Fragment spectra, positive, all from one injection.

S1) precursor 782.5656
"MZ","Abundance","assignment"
"146.981","0.355","C2H5NaO4P+"
"184.073","1.000",""
"185.075","0.028",""
"467.247","0.024",""
"577.517","0.074",""
"578.532","0.040",""
"599.501","0.115",""
"600.503","0.055",""
"723.499","0.077","C39H73NaO8P+ (C3H9N lost)"
"724.500","0.031",""
"782.566","0.070","precursor"
ID: Composition C42H82NNaO8P+; not identified further. Likely class: Glycerophospholipids. Confidence 0.97. Observed at 7.5 min.

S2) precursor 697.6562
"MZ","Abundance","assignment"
"128.945","0.046",""
"184.085","0.083",""
"216.920","0.092",""
"226.947","0.094",""
"301.132","0.067",""
"311.290","0.105",""
"352.905","0.059",""
"360.321","1.000","C22H43NNaO+"
"361.300","0.112",""
"361.331","0.218",""
"362.347","0.051",""
"411.353","0.046",""
"415.224","0.051",""
"420.886","0.051",""
ID: Composition C44H86N2NaO2+; not identified further. Confidence 0.99. Observed at 8.3 min.

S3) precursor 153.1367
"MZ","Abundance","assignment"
"111.092","0.119","C6H11N2+ (C3H6 lost)"
"123.084","0.061",""
"125.106","0.102","C7H13N2+ (C2H4 lost)"
"153.140","1.000","precursor"
ID: Composition C9H17N2+; not identified further. Confidence 0.91. Observed at 8.5 min.

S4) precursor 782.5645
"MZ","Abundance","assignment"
"146.982","0.279","C2H5NaO4P+"
"164.994","0.046",""
"176.062","0.036",""
"184.073","1.000",""
"200.948","0.037",""
"216.925","0.060",""
"226.947","0.041",""
"447.333","0.033",""
"577.517","0.088",""
"599.507","0.125","C39H67O4+"
"600.453","0.036",""
"600.521","0.038",""
"723.490","0.095","C39H73NaO8P+ (C3H9N lost)"
"782.557","0.098","precursor"
ID: Composition C42H82NNaO8P+; not identified further. Likely class: Glycerophospholipids. Confidence 0.97. Observed at 8.9 min.

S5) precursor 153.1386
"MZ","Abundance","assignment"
"96.082","0.120","C6H10N+ (C3H7N lost)"
"98.084","0.041",""
"111.092","0.085","C6H11N2+ (C3H6 lost)"
"112.095","0.035",""
"125.107","0.083","C7H13N2+ (C2H4 lost)"
"153.139","1.000","precursor"
ID: Composition C9H17N2+; not identified further. Likely class: Azepanes. Confidence 1.00. Observed at 9.0 min.

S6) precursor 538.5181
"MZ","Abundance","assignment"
"200.953","0.047",""
"206.893","0.027",""
"216.924","0.024",""
"252.265","0.151",""
"253.265","0.024",""
"264.202","0.040",""
"264.266","1.000","C18H34N+"
"265.270","0.130",""
"282.278","0.125","C18H36NO+"
"283.278","0.042",""
"311.282","0.022",""
ID: Cer 18:1;O2/16:0, C34H67NO3, [M+H]+; ceramide by its class-specific fragments. Observed at 9.4 min.

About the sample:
Source given for the study: animalia
MS platform: maXis
Preparation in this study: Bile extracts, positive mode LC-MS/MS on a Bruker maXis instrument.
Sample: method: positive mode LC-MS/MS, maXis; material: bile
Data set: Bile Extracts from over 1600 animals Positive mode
